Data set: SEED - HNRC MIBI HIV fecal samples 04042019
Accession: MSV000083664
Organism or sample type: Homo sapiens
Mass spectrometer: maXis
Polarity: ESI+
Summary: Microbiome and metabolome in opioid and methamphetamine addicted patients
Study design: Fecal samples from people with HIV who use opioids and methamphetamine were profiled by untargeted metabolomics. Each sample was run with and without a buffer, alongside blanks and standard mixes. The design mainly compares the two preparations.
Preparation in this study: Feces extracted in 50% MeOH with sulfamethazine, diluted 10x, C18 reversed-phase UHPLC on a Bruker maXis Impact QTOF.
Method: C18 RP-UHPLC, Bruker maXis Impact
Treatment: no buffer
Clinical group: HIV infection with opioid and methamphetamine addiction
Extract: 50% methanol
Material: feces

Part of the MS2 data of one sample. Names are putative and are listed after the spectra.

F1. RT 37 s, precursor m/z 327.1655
116.0683: 84.0, 139.0849: 21.1, 184.1064: 43.1 [C8H14N3O2+], 195.1114: 93.5 [C10H15N2O2+], 230.1118: 22.0 [C9H16N3O4+ loss of C5H7NO], 238.1166: 34.3 [C11H16N3O3+ loss of C3H7NO2], 239.1014: 33.9 [C11H15N2O4+ loss of C3H8N2O], 256.1277: 42.2 [C11H18N3O4+ loss of C3H5NO], 309.1568: 34.7 [C14H21N4O4+ loss of H2O], 327.1649: 100.0 [C14H23N4O5+ precursor]
F2. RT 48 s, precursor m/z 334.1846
154.1207: 30.0, 166.1209: 83.7, 196.1321: 28.4 [C11H18NO2+], 250.1407: 10.1, 262.1428: 38.8 [C15H20NO3+ loss of H8O4], 280.1532: 10.9 [C15H22NO4+ loss of 3 H2O], 298.1637: 17.5 [C15H24NO5+ loss of 2 H2O], 316.1742: 100.0 [C15H26NO6+ loss of H2O], 317.1780: 14.1, 334.1824: 11.8 [C15H28NO7+ precursor]
F3. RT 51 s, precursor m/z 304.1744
95.0834: 30.9, 154.1206: 95.0, 166.1212: 57.4 [C10H16NO+], 208.1305: 52.1, 220.1315: 82.0 [C13H18NO2+ loss of CH8O4], 232.1326: 29.1 [C14H18NO2+ loss of H8O4], 250.1416: 65.9 [C14H20NO3+ loss of 3 H2O], 268.1523: 35.0 [C14H22NO4+ loss of 2 H2O], 286.1630: 100.0 [C14H24NO5+ loss of H2O], 304.1749: 33.9 [C14H26NO6+ precursor]
F4. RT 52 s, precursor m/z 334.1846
138.1252: 13.0, 154.1205: 36.9, 166.1207: 97.4, 196.1313: 34.7 [C11H18NO2+], 250.1414: 16.0, 262.1419: 43.8 [C15H20NO3+ loss of H8O4], 280.1533: 17.8 [C15H22NO4+ loss of 3 H2O], 298.1627: 23.1 [C15H24NO5+ loss of 2 H2O], 316.1741: 100.0 [C15H26NO6+ loss of H2O], 334.1848: 15.1 [C15H28NO7+ precursor]
F5. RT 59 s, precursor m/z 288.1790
95.0840: 18.5 [C7H11+], 154.1212: 71.3 [C9H16NO+], 166.1199: 19.3, 172.1312: 16.6, 196.1319: 15.7 [C11H18NO2+ loss of C3H8O3], 208.1313: 100.0 [C12H18NO2+ loss of C2H8O3], 226.1421: 22.6 [C12H20NO3+ loss of C2H6O2], 244.1521: 41.3 [C12H22NO4+ loss of C2H4O], 270.1687: 44.1 [C14H24NO4+ loss of H2O], 288.1789: 35.4 [C14H26NO5+ precursor]
F6. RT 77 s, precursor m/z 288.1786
95.0833: 21.4, 137.0950: 12.4 [C9H13O+], 154.1210: 89.1 [C9H16NO+], 166.1204: 50.0, 196.1314: 27.1 [C11H18NO2+ loss of C3H8O3], 208.1313: 100.0 [C12H18NO2+ loss of C2H8O3], 244.1523: 59.6 [C12H22NO4+ loss of C2H4O], 250.1415: 17.3, 270.1683: 31.1 [C14H24NO4+ loss of H2O], 288.1778: 45.3 [C14H26NO5+ precursor]
F7. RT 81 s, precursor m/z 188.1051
92.0500: 5.5 [C6H6N+ loss of C6H8O], 94.0639: 11.3 [C6H8N+ loss of C6H6O], 95.0467: 8.0, 107.0697: 13.0, 132.0773: 9.7, 142.0755: 5.7, 144.0797: 80.9 [C10H10N+ loss of C2H4O], 172.0743: 6.3 [C11H10NO+ loss of CH4], 188.1053: 100.0 [C12H14NO+ precursor]
F8. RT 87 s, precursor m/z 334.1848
154.1210: 37.9 [C9H16NO+], 166.1209: 76.4, 196.1322: 39.3 [C11H18NO2+], 250.1414: 17.2, 262.1415: 40.7, 280.1506: 17.5, 298.1628: 23.3 [C15H24NO5+ loss of 2 H2O], 316.1731: 100.0 [C15H26NO6+ loss of H2O], 317.1778: 16.3, 334.1848: 18.1 [C15H28NO7+ precursor]
F9. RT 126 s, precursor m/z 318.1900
111.0419: 18.8, 154.1204: 56.2, 166.1211: 31.3 [C10H16NO+], 196.1321: 45.0 [C11H18NO2+], 246.1471: 18.0 [C15H20NO2+ loss of H8O4], 264.1580: 29.4 [C15H22NO3+ loss of 3 H2O], 282.1709: 26.5 [C15H24NO4+ loss of 2 H2O], 300.1788: 100.0 [C15H26NO5+ loss of H2O], 301.1835: 10.5, 318.1871: 11.8 [C15H28NO6+ precursor]
F10. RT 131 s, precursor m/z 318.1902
95.0835: 13.9, 111.0423: 31.5, 154.1208: 63.8, 166.1212: 44.8 [C10H16NO+], 196.1313: 75.0 [C11H18NO2+], 246.1479: 34.0 [C15H20NO2+ loss of H8O4], 264.1581: 42.3 [C15H22NO3+ loss of 3 H2O], 282.1687: 31.7 [C15H24NO4+ loss of 2 H2O], 300.1791: 100.0 [C15H26NO5+ loss of H2O], 301.1827: 11.3
F11. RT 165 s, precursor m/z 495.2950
112.1091: 6.4, 155.1151: 11.9, 225.0883: 8.1 [C10H13N2O4+], 421.2105: 11.5 [C25H29N2O4+ loss of C3H10N2], 452.2532: 10.2 [C26H34N3O4+ loss of C2H5N], 466.2688: 29.7 [C27H36N3O4+ loss of CH3N], 467.2724: 7.7, 478.2692: 12.9 [C28H36N3O4+ loss of NH3], 493.2227: 11.2, 495.2949: 100.0 [C28H39N4O4+ precursor]
F12. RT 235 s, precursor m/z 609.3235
180.0985: 9.2 [C5H14N3O4+], 299.1349: 10.6 [C12H19N4O5+], 359.1553: 100.0 [C14H23N4O7+], 360.1611: 29.4, 466.2300: 66.8 [C26H32N3O5+], 467.2341: 37.7 [C30H31N2O3+], 468.2422: 26.4, 485.2460: 16.0 [C30H33N2O4+], 591.3142: 14.6 [C33H43N4O6+ loss of H2O], 607.3165: 33.8
F13. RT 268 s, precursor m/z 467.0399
352.1008: 6.8, 369.1040: 100.0 [C16H11F2N8O+ loss of H3BrO], 370.1079: 28.6, 449.0289: 16.6 [C16H12BrF2N8O+ loss of H2O], 450.0322: 4.4, 451.0269: 16.5

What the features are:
F1 (327.1655): C14H23N4O5+; most likely C14H22N4O5 as [M+H]+. No structure assigned.
Possible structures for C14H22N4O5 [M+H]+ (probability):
- Pro-Asn-Pro, NC(=O)CC(NC(=O)C1CCCN1)C(=O)N1CCCC1C(=O)O (0.05)
- Asn-Pro-Pro, NC(=O)CC(N)C(=O)N1CCCC1C(=O)N1CCCC1C(=O)O (0.05)
- not listed (0.90)
F2 (334.1846): C15H28NO7+; most likely C15H27NO7 as [M+H]+. No structure assigned.
F3 (304.1744): C14H26NO6+; most likely C14H25NO6 as [M+H]+. No structure assigned.
Possible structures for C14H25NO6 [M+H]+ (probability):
- O=C(O)CC1(CNCC2(O)OCC(O)C2O)CCCCC1 (in silico) (0.14)
- CC(C)CC1CC(=O)N(CC2(O)OCC(O)C(O)C2O)C1 (0.03)
- not listed (0.83)
F4 (334.1846): C15H28NO7+; most likely C15H27NO7 as [M+H]+. No structure assigned. (p = 0.91)
F5 (288.1790): C14H26NO5+; most likely C14H25NO5 as [M+H]+. No structure assigned.
F6 (288.1786): C14H26NO5+; most likely C14H25NO5 as [M+H]+. No structure assigned.
F7 (188.1051): Ion formula C12H14NO+; adduct and structure open. Likely class: Pyridines and derivatives. (p = 0.95)
F8 (334.1848): C15H28NO7+; most likely C15H27NO7 as [M+H]+. No structure assigned. (p = 0.91)
F9 (318.1900): C15H28NO6+; most likely C15H27NO6 as [M+H]+. No structure assigned.
F10 (318.1902): C15H28NO6+; most likely C15H27NO6 as [M+H]+. No structure assigned.
F11 (495.2950): C28H39N4O4+; most likely C28H38N4O4 as [M+H]+. No structure assigned. (p = 0.93).
Possible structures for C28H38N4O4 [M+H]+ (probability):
- O=C1CC2NCCCNCCCCN(CCCN1)C(=O)CCc1ccc(O)c(c1)Oc1ccc2cc1 (in silico) (0.14)
- O=C1CC2NCCCNCCCCN(CCCN1)C(=O)C(Cc1ccc(O)cc1)c1cc2ccc1O (in silico) (0.03)
- not listed (0.83)
F12 (609.3235): C33H45N4O7+; most likely C33H44N4O7 as [M+H]+. No structure assigned. Likely class: Tetrapyrroles and derivatives. (p = 0.98)
F13 (467.0399): Precursor ion composition C16H14BrF2N8O2+; no structure assigned.
